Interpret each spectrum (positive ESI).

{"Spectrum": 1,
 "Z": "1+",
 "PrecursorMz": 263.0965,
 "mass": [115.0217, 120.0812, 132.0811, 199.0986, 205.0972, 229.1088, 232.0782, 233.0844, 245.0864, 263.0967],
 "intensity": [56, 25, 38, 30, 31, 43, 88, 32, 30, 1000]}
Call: Formula only (level 4): C12H14N4OS, [M+H]+. Eluted at 2.4 min.
Assigned peaks: 263.0967 = precursor | 245.0864 = C12H13N4S+ loss of H2O | 232.0782 = C11H12N4S+• | 229.1088 = C12H13N4O+ loss of H2S | 199.0986 = C11H11N4+ loss of CH4OS | 132.0811 = C9H10N+ | 120.0812 = C8H10N+ | 115.0217 = C5H7OS+

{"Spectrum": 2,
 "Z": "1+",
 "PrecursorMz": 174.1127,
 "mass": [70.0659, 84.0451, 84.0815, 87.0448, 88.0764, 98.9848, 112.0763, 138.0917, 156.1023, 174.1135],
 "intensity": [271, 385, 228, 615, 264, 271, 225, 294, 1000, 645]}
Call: Ion C8H16NO3+, likely [M+H]+ of C8H15NO3; structure open. Eluted at 2.4 min.
Assigned peaks: 174.1135 = precursor | 156.1023 = C8H14NO2+ loss of H2O | 138.0917 = C8H12NO+ loss of 2 H2O | 112.0763 = C6H10NO+ loss of C2H6O2 | 88.0764 = C4H10NO+ loss of C4H6O2 | 87.0448 = C4H7O2+ loss of C4H9NO | 84.0815 = C5H10N+ loss of C3H6O3 | 84.0451 = C4H6NO+ loss of C4H10O2 | 70.0659 = C4H8N+

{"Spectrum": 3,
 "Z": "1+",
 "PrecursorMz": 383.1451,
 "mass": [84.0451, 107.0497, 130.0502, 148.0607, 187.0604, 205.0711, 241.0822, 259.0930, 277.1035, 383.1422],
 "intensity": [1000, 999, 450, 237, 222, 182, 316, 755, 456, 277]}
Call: Ion C17H23N2O8+, likely [M+H]+ of C17H22N2O8; structure open. Class: Carboxylic acids and derivatives. Eluted at 2.4 min.
Assigned peaks: 383.1422 = precursor | 277.1035 = C10H17N2O7+ | 259.0930 = C10H15N2O6+ | 241.0822 = C10H13N2O5+ | 205.0711 = C8H13O6+ | 187.0604 = C8H11O5+ | 148.0607 = C5H10NO4+ | 130.0502 = C5H8NO3+ | 107.0497 = C7H7O+ | 84.0451 = C4H6NO+

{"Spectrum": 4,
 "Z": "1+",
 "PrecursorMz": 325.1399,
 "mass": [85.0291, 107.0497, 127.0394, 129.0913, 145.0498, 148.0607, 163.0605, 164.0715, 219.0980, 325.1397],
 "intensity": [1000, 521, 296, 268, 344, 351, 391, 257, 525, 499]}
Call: Composition C15H21N2O6+; not identified further. Eluted at 2.4 min.
Assigned peaks: 325.1397 = precursor | 219.0980 = C8H15N2O5+ | 164.0715 = C9H10NO2+ | 163.0605 = C6H11O5+ | 148.0607 = C5H10NO4+ | 145.0498 = C6H9O4+ | 129.0913 = C7H13O2+ | 127.0394 = C6H7O3+ | 107.0497 = C7H7O+ | 85.0291 = C4H5O2+

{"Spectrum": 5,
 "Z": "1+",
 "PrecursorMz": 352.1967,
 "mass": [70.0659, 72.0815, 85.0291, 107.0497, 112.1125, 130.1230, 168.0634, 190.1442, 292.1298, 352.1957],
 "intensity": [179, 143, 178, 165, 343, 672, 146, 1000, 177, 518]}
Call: Unassigned. Eluted at 2.4 min.

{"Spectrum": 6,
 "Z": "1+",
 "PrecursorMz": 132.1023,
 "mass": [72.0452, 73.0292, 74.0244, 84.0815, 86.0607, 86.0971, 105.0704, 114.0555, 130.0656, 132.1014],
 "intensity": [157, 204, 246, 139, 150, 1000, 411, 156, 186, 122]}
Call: Ion C6H14NO2+, likely [M+H]+ of C6H13NO2; structure open. Eluted at 2.4 min.
Assigned peaks: 132.1014 = precursor | 86.0971 = C5H12N+ loss of CH2O2 | 86.0607 = C4H8NO+ loss of C2H6O | 84.0815 = C5H10N+ loss of CH4O2 | 74.0244 = C2H4NO2+ loss of C4H10 | 73.0292 = C3H5O2+ loss of C3H9N | 72.0452 = C3H6NO+ loss of C3H8O

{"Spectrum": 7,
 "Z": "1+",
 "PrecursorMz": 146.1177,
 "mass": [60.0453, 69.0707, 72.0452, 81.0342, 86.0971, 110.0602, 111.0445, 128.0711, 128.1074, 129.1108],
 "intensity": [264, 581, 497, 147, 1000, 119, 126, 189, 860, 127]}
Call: Composition C7H16NO2+; not identified further. Eluted at 2.4 min.
Assigned peaks: 128.1074 = C7H14NO+ loss of H2O | 86.0971 = C5H12N+ loss of C2H4O2 | 72.0452 = C3H6NO+ loss of C4H10O | 69.0707 = C5H9+ loss of C2H7NO2 | 60.0453 = C2H6NO+ loss of C5H10O

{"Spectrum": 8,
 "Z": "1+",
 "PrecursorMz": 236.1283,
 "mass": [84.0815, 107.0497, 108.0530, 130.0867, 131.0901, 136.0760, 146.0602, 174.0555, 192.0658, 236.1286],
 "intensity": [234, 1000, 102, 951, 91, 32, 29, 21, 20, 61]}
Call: Ion C13H18NO3+, likely [M+H]+ of C13H17NO3; structure open. Eluted at 2.4 min.
Assigned peaks: 236.1286 = precursor | 130.0867 = C6H12NO2+ | 107.0497 = C7H7O+ | 84.0815 = C5H10N+

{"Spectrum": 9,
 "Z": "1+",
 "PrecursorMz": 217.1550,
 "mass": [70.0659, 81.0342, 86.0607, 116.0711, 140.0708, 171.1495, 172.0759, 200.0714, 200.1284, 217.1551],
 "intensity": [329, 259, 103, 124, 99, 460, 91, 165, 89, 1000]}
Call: Composition C10H21N2O3+; not identified further. Class: Carboxylic acids and derivatives. Eluted at 2.4 min.
Assigned peaks: 217.1551 = precursor | 200.1284 = C10H18NO3+ loss of NH3 | 171.1495 = C9H19N2O+ loss of CH2O2 | 140.0708 = C7H10NO2+ loss of C3H11NO | 116.0711 = C5H10NO2+ | 86.0607 = C4H8NO+ | 81.0342 = C5H5O+ | 70.0659 = C4H8N+

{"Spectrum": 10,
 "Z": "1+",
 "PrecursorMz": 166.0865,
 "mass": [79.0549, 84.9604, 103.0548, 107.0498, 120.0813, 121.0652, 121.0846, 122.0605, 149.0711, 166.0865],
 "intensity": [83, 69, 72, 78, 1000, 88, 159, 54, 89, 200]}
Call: Composition C9H12NO2+; not identified further. Eluted at 2.4 min.
Assigned peaks: 166.0865 = precursor | 122.0605 = C7H8NO+ loss of C2H4O | 121.0652 = C8H9O+ loss of CH3NO | 120.0813 = C8H10N+ loss of CH2O2 | 107.0498 = C7H7O+ loss of C2H5NO | 103.0548 = C8H7+ loss of CH5NO2 | 79.0549 = C6H7+ loss of C3H5NO2

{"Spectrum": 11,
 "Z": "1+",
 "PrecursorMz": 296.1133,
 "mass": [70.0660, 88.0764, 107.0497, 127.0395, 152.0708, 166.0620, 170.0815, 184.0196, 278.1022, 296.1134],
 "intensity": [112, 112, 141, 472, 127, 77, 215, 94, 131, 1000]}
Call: Composition C14H18NO6+; not identified further. Eluted at 2.4 min.
Assigned peaks: 296.1134 = precursor | 170.0815 = C8H12NO3+ | 152.0708 = C8H10NO2+ | 127.0395 = C6H7O3+ | 107.0497 = C7H7O+ | 88.0764 = C4H10NO+ | 70.0660 = C4H8N+

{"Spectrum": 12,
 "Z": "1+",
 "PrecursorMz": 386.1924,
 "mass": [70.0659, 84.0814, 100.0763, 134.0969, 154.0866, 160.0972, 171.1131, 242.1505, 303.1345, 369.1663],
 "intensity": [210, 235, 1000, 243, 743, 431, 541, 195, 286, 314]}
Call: Ion formula probably C17H28N3O7+. Eluted at 2.4 min.
Assigned peaks: 369.1663 = C17H25N2O7+ loss of NH3 | 303.1345 = C16H19N2O4+ loss of CH9NO3 | 242.1505 = C11H20N3O3+ | 171.1131 = C8H15N2O2+ | 160.0972 = C7H14NO3+ | 154.0866 = C8H12NO2+ | 134.0969 = C9H12N+ | 100.0763 = C5H10NO+ | 84.0814 = C5H10N+ | 70.0659 = C4H8N+

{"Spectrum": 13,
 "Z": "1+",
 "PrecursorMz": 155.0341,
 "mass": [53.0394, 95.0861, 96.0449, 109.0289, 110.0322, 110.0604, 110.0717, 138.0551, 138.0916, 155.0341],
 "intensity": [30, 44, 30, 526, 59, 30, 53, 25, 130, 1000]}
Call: Ion C7H7O4+, likely [M+H]+ of C7H6O4; structure open. Eluted at 2.5 min.
Assigned peaks: 155.0341 = precursor | 109.0289 = C6H5O2+ loss of CH2O2 | 53.0394 = C4H5+

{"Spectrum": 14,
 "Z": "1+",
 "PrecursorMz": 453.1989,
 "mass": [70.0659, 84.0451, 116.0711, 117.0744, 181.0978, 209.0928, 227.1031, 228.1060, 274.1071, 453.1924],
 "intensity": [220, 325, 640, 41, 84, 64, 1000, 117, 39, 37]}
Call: Composition C20H29N4O8+; not identified further. Eluted at 2.5 min.
Assigned peaks: 227.1031 = C10H15N2O4+ | 209.0928 = C10H13N2O3+ | 181.0978 = C9H13N2O2+ | 116.0711 = C5H10NO2+ | 84.0451 = C4H6NO+ | 70.0659 = C4H8N+

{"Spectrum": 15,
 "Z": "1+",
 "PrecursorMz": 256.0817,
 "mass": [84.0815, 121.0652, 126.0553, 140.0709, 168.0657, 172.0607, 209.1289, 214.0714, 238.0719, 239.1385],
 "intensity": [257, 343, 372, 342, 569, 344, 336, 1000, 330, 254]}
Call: Ion C11H14NO6+, likely [M+H]+ of C11H13NO6; structure open. Eluted at 2.5 min.
Assigned peaks: 238.0719 = C11H12NO5+ loss of H2O | 214.0714 = C9H12NO5+ loss of C2H2O | 172.0607 = C7H10NO4+ loss of C4H4O2 | 168.0657 = C8H10NO3+ loss of C3H4O3 | 140.0709 = C7H10NO2+ | 126.0553 = C6H8NO2+ | 121.0652 = C8H9O+ | 84.0815 = C5H10N+

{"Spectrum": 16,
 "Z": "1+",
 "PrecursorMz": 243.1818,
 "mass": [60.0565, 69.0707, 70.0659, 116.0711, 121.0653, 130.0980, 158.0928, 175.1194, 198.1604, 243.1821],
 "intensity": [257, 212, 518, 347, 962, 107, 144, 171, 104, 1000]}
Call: Ion C11H23N4O2+, likely [M+H]+ of C11H22N4O2; structure open. Class: Carboxylic acids and derivatives. Eluted at 2.5 min.
Candidates for C11H22N4O2 [M+H]+, with the chance of each: CC(C)=CCN=C(N)NCCCC(N)C(=O)O, p=0.50 | CC(C)=CCN(CCCC(N)C(=O)O)C(=N)N (in silico), p=0.03 | none of these, p=0.47
Assigned peaks: 243.1821 = precursor | 198.1604 = C10H20N3O+ loss of CH3NO | 175.1194 = C6H15N4O2+ loss of C5H8 | 158.0928 = C6H12N3O2+ loss of C5H11N | 130.0980 = C5H12N3O+ | 121.0653 = C8H9O+ | 116.0711 = C5H10NO2+ | 70.0659 = C4H8N+ | 69.0707 = C5H9+

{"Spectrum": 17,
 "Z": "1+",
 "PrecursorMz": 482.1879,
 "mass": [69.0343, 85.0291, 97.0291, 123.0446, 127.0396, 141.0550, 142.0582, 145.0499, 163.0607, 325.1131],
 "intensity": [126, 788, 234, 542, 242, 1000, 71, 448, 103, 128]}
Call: Level 3: related to the [M+NH4]+ ion of Orcinol gentiobioside, Cc1cc(O)cc(OC2OC(COC3OC(CO)C(O)C(O)C3O)C(O)C(O)C2O)c1, with +O (+15.9949 Da). Ion C19H32NO13+, neutral C19H28O13. Reads as an extra oxygen (hydroxylated or oxidized form). The formula is firmer than the structure. Eluted at 2.5 min.
Assigned peaks: 163.0607 = C6H11O5+ | 145.0499 = C6H9O4+ | 141.0550 = C7H9O3+ | 127.0396 = C6H7O3+ | 123.0446 = C7H7O2+ | 97.0291 = C5H5O2+ | 85.0291 = C4H5O2+ | 69.0343 = C4H5O+

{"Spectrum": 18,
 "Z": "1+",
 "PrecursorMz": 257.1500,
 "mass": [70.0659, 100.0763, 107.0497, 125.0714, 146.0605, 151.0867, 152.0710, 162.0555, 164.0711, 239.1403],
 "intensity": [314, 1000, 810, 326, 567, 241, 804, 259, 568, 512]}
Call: Composition C12H21N2O4+; not identified further. Eluted at 2.5 min.
Assigned peaks: 239.1403 = C12H19N2O3+ loss of H2O | 164.0711 = C9H10NO2+ loss of C3H11NO2 | 162.0555 = C9H8NO2+ loss of C3H13NO2 | 152.0710 = C8H10NO2+ | 151.0867 = C8H11N2O+ | 146.0605 = C9H8NO+ | 125.0714 = C6H9N2O+ | 107.0497 = C7H7O+ | 100.0763 = C5H10NO+ | 70.0659 = C4H8N+

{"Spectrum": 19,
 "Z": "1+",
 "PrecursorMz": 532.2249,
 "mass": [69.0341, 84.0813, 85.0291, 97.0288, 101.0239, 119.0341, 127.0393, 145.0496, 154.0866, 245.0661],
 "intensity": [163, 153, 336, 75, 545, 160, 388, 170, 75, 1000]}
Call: Ion C20H38NO15+, likely [M+NH4]+ of C20H34O15; structure open. Eluted at 2.6 min.
Assigned peaks: 245.0661 = C10H13O7+ | 154.0866 = C8H12NO2+ | 145.0496 = C6H9O4+ | 127.0393 = C6H7O3+ | 119.0341 = C4H7O4+ | 101.0239 = C4H5O3+ | 97.0288 = C5H5O2+ | 85.0291 = C4H5O2+ | 69.0341 = C4H5O+

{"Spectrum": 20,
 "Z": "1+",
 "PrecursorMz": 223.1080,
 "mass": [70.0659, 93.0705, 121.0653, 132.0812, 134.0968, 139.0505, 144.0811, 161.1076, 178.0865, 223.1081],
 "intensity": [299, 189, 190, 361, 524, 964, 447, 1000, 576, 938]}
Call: Composition C11H15N2O3+; not identified further. Eluted at 2.6 min.
Assigned peaks: 223.1081 = precursor | 178.0865 = C10H12NO2+ loss of CH3NO | 161.1076 = C10H13N2+ loss of CH2O3 | 144.0811 = C10H10N+ loss of CH5NO3 | 139.0505 = C6H7N2O2+ loss of C5H8O | 134.0968 = C9H12N+ loss of C2H3NO3 | 132.0812 = C9H10N+ loss of C2H5NO3 | 121.0653 = C8H9O+ | 93.0705 = C7H9+ | 70.0659 = C4H8N+

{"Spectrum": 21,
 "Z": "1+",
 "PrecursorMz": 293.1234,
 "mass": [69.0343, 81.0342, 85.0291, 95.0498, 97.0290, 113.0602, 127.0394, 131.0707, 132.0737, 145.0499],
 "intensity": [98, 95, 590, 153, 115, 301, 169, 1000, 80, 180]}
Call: Composition C12H21O8+; not identified further. Eluted at 2.6 min.
Assigned peaks: 145.0499 = C6H9O4+ | 131.0707 = C6H11O3+ | 127.0394 = C6H7O3+ | 113.0602 = C6H9O2+ | 97.0290 = C5H5O2+ | 95.0498 = C6H7O+ | 85.0291 = C4H5O2+ | 81.0342 = C5H5O+ | 69.0343 = C4H5O+

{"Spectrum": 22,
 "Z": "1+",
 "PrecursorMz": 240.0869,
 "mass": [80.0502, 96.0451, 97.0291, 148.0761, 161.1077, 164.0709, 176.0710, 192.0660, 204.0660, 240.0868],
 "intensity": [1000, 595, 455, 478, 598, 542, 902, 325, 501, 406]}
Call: Composition C11H14NO5+; not identified further. Eluted at 2.6 min.
Assigned peaks: 240.0868 = precursor | 204.0660 = C11H10NO3+ loss of 2 H2O | 192.0660 = C10H10NO3+ loss of CH4O2 | 176.0710 = C10H10NO2+ loss of CH2O2 + H2O | 164.0709 = C9H10NO2+ loss of C2H4O3 | 148.0761 = C9H10NO+ loss of C2H4O4 | 97.0291 = C5H5O2+ | 96.0451 = C5H6NO+ | 80.0502 = C5H6N+

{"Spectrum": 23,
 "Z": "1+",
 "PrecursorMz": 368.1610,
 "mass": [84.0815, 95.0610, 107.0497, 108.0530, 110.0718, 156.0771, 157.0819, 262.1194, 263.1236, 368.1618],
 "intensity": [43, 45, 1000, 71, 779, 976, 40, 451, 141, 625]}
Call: Level 4: C20H21N3O4 | [M+H]+. Eluted at 2.6 min.
Assigned peaks: 368.1618 = precursor | 262.1194 = C13H16N3O3+ | 156.0771 = C6H10N3O2+ | 110.0718 = C5H8N3+ | 107.0497 = C7H7O+ | 95.0610 = C5H7N2+ | 84.0815 = C5H10N+

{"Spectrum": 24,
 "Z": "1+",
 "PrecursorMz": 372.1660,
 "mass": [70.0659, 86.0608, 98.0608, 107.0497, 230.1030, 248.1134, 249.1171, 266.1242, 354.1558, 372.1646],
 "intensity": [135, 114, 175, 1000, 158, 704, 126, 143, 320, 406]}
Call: Composition C17H26NO8+; not identified further. Eluted at 2.6 min.
Assigned peaks: 372.1646 = precursor | 354.1558 = C17H24NO7+ loss of H2O | 266.1242 = C10H20NO7+ | 248.1134 = C10H18NO6+ | 230.1030 = C10H16NO5+ | 107.0497 = C7H7O+ | 98.0608 = C5H8NO+ | 86.0608 = C4H8NO+ | 70.0659 = C4H8N+

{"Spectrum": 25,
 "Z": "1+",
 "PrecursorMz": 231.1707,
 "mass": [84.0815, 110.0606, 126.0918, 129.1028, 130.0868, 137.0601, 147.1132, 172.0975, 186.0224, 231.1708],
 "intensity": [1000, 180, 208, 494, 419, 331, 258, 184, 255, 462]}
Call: Ion C11H23N2O3+, likely [M+H]+ of C11H22N2O3; structure open. Class: Carboxylic acids and derivatives. Eluted at 2.6 min.
Candidates for C11H22N2O3 [M+H]+, with the chance of each: 6-amino-2-(3-methylbutanoylamino)hexanoic acid, CC(C)CC(=O)NC(CCCCN)C(=O)O, p=0.26 | Lys-C5:0, CCCCC(=O)NC(CCCCN)C(=O)O (in silico), p=0.05 | none of these, p=0.69
Assigned peaks: 231.1708 = precursor | 172.0975 = C8H14NO3+ loss of C3H9N | 147.1132 = C6H15N2O2+ loss of C5H8O | 130.0868 = C6H12NO2+ | 129.1028 = C6H13N2O+ | 126.0918 = C7H12NO+ | 110.0606 = C6H8NO+ | 84.0815 = C5H10N+

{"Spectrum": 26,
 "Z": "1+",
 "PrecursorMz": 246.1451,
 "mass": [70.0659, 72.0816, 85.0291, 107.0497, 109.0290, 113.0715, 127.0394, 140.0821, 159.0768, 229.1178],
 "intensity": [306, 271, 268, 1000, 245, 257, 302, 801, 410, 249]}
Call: Ion C10H20N3O4+, likely [M+H]+ of C10H19N3O4; structure open. Class: Carboxylic acids and derivatives. Eluted at 2.6 min.
Assigned peaks: 159.0768 = C6H11N2O3+ loss of C4H9NO | 140.0821 = C6H10N3O+ | 127.0394 = C6H7O3+ | 113.0715 = C5H9N2O+ | 109.0290 = C6H5O2+ | 107.0497 = C7H7O+ | 85.0291 = C4H5O2+ | 72.0816 = C4H10N+ | 70.0659 = C4H8N+

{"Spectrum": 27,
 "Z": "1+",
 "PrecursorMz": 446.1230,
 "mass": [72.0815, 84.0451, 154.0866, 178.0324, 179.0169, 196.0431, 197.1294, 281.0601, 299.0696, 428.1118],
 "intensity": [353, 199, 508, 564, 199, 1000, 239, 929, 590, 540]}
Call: Ion C17H24N3O9S+, likely [M+H]+ of C17H23N3O9S; structure open. Class: Carboxylic acids and derivatives. Eluted at 2.6 min.
Assigned peaks: 281.0601 = C12H13N2O4S+ | 197.1294 = C10H17N2O2+ | 196.0431 = C9H10NO2S+ | 179.0169 = C9H7O2S+ | 178.0324 = C9H8NOS+ | 154.0866 = C8H12NO2+ | 84.0451 = C4H6NO+ | 72.0815 = C4H10N+

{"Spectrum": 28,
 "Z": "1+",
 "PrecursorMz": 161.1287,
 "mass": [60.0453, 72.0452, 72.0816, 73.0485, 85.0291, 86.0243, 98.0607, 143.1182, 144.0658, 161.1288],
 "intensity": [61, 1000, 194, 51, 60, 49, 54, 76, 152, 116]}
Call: Composition C7H17N2O2+; not identified further. Class: Organic carbonic acids and derivatives. Eluted at 2.6 min.
Assigned peaks: 161.1288 = precursor | 143.1182 = C7H15N2O+ loss of H2O | 98.0607 = C5H8NO+ loss of C2H9NO | 86.0243 = C3H4NO2+ loss of C4H13N | 85.0291 = C4H5O2+ loss of C3H12N2 | 72.0816 = C4H10N+ loss of C3H7NO2 | 72.0452 = C3H6NO+ loss of C4H11NO | 60.0453 = C2H6NO+

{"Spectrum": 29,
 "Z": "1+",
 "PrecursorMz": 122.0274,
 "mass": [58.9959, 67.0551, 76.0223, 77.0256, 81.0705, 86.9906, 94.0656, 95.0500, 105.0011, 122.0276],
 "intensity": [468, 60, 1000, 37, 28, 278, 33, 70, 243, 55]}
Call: Neutral formula C3H7NO2S ([M+H]+); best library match Cysteine, SMILES NC(CS)C(=O)O. Class: Carboxylic acids and derivatives. Eluted at 2.7 min.
Assigned peaks: 122.0276 = precursor | 105.0011 = C3H5O2S+ loss of NH3 | 86.9906 = C3H3OS+ loss of H2O + NH3 | 76.0223 = C2H6NS+ loss of CH2O2 | 58.9959 = C2H3S+ loss of CH5NO2

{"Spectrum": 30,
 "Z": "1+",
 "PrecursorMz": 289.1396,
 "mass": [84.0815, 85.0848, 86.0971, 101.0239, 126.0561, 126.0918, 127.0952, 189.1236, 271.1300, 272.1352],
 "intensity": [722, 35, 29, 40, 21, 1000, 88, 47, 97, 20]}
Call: Ion C12H21N2O6+, likely [M+H]+ of C12H20N2O6; structure open. Eluted at 2.7 min.
Candidates for C12H20N2O6 [M+H]+, with the chance of each: 6-acetamido-2-(3-carboxypropanoylamino)hexanoic acid, CC(=O)NCCCCC(NC(=O)CCC(=O)O)C(=O)O (in silico), p=0.15 | CC(=O)NC(CCCCNC(=O)CCC(=O)O)C(=O)O (in silico), p=0.05 | none of these, p=0.80
Assigned peaks: 271.1300 = C12H19N2O5+ loss of H2O | 189.1236 = C8H17N2O3+ | 126.0918 = C7H12NO+ | 84.0815 = C5H10N+

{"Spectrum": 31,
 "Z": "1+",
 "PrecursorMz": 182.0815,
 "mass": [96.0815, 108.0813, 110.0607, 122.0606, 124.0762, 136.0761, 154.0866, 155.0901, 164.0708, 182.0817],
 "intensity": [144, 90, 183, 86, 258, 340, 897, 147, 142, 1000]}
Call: Composition C9H12NO3+; not identified further. Eluted at 2.7 min.
Assigned peaks: 182.0817 = precursor | 164.0708 = C9H10NO2+ loss of H2O | 154.0866 = C8H12NO2+ loss of CO | 136.0761 = C8H10NO+ loss of CH2O2 | 124.0762 = C7H10NO+ loss of C2H2O2 | 122.0606 = C7H8NO+ loss of C2H4O2 | 110.0607 = C6H8NO+ loss of C3H4O2 | 108.0813 = C7H10N+ loss of C2H2O3 | 96.0815 = C6H10N+ loss of C3H2O3

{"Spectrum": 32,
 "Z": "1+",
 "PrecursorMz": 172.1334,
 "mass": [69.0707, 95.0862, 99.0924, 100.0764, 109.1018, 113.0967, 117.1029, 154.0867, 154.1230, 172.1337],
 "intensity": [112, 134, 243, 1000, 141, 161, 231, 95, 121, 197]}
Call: Composition C9H18NO2+; not identified further. Eluted at 2.7 min.
Assigned peaks: 172.1337 = precursor | 154.1230 = C9H16NO+ loss of H2O | 113.0967 = C7H13O+ loss of C2H5NO | 109.1018 = C8H13+ loss of CH5NO2 | 100.0764 = C5H10NO+ loss of C4H8O | 95.0862 = C7H11+ loss of C2H7NO2 | 69.0707 = C5H9+

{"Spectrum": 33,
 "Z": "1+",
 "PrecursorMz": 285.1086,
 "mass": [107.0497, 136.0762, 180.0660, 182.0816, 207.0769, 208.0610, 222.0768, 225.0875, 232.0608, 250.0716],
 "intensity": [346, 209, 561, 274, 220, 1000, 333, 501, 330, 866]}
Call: Composition C12H17N2O6+; not identified further. Eluted at 2.7 min.
Assigned peaks: 250.0716 = C12H12NO5+ loss of H2O + NH3 | 232.0608 = C12H10NO4+ loss of 2 H2O + NH3 | 225.0875 = C10H13N2O4+ loss of C2H4O2 | 222.0768 = C11H12NO4+ loss of CH5NO2 | 208.0610 = C10H10NO4+ loss of C2H7NO2 | 207.0769 = C10H11N2O3+ loss of C2H6O3 | 182.0816 = C9H12NO3+ | 180.0660 = C9H10NO3+ | 136.0762 = C8H10NO+ | 107.0497 = C7H7O+

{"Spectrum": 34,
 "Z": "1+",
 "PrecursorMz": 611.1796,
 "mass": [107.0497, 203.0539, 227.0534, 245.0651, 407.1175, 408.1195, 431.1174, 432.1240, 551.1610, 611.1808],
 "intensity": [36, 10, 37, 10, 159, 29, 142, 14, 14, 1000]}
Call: Ion C22H36NaO18+, likely [M+Na]+ of C22H36O18; structure open. Class: Organooxygen compounds. Eluted at 2.7 min.
Assigned peaks: 611.1808 = precursor | 551.1610 = C20H32NaO16+ loss of C2H4O2 | 431.1174 = C16H24NaO12+ | 407.1175 = C14H24NaO12+ | 245.0651 = C8H14NaO7+ | 227.0534 = C8H12NaO6+ | 203.0539 = C6H12NaO6+ | 107.0497 = C7H7O+

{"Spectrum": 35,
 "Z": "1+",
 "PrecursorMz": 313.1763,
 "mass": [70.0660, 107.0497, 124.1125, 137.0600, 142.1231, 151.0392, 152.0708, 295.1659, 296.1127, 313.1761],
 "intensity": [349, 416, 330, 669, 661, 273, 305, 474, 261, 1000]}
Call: Ion formula probably C15H25N2O5+. Another ion of the same compound would help confirm this. Eluted at 2.7 min.
Assigned peaks: 313.1761 = precursor | 295.1659 = C15H23N2O4+ loss of H2O | 152.0708 = C8H10NO2+ | 151.0392 = C8H7O3+ | 142.1231 = C8H16NO+ | 137.0600 = C8H9O2+ | 124.1125 = C8H14N+ | 107.0497 = C7H7O+ | 70.0660 = C4H8N+

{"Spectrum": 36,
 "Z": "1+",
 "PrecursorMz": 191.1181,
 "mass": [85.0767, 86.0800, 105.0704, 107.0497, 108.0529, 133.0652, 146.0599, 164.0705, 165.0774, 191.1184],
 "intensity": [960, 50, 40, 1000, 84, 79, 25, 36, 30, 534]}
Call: Ion C11H15N2O+, likely [M+H]+ of C11H14N2O; structure open. Eluted at 2.7 min.
Assigned peaks: 191.1184 = precursor | 133.0652 = C9H9O+ loss of C2H6N2 | 107.0497 = C7H7O+ loss of C4H8N2 | 105.0704 = C8H9+ loss of C3H6N2O | 85.0767 = C4H9N2+

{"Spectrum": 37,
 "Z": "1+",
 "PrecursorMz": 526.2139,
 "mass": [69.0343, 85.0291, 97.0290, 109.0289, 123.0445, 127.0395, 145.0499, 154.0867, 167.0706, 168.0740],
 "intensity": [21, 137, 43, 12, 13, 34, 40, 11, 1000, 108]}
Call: Ion C21H36NO14+, likely [M+NH4]+ of C21H32O14; structure open. Eluted at 2.8 min.
Assigned peaks: 167.0706 = C9H11O3+ | 97.0290 = C5H5O2+ | 85.0291 = C4H5O2+

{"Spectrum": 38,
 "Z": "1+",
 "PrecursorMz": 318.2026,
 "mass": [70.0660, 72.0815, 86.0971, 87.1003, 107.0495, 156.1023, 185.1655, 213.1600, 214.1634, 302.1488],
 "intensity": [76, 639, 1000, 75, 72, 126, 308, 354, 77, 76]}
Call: Ion C14H28N3O5+, likely [M+H]+ of C14H27N3O5; structure open. Class: Polypeptides. Eluted at 2.8 min.
Candidates for C14H27N3O5 [M+H]+, with the chance of each: Val-Ile-Ser, CCC(C)C(NC(=O)C(N)C(C)C)C(=O)NC(CO)C(=O)O, p=0.13 | Val-Leu-Ser, CC(C)CC(NC(=O)C(N)C(C)C)C(=O)NC(CO)C(=O)O, p=0.06 | Ile-Val-Ser, CCC(C)C(N)C(=O)NC(C(=O)NC(CO)C(=O)O)C(C)C, p=0.06 | Leu-Val-Ser, CC(C)CC(N)C(=O)NC(C(=O)NC(CO)C(=O)O)C(C)C, p=0.03 | none of these, p=0.72
Assigned peaks: 213.1600 = C11H21N2O2+ | 185.1655 = C10H21N2O+ | 156.1023 = C8H14NO2+ | 107.0495 = C7H7O+ | 86.0971 = C5H12N+ | 72.0815 = C4H10N+ | 70.0660 = C4H8N+

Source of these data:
Source: Cyrtopodium glutiniferum
Mass spectrometer: Q Exactive Plus
Preparation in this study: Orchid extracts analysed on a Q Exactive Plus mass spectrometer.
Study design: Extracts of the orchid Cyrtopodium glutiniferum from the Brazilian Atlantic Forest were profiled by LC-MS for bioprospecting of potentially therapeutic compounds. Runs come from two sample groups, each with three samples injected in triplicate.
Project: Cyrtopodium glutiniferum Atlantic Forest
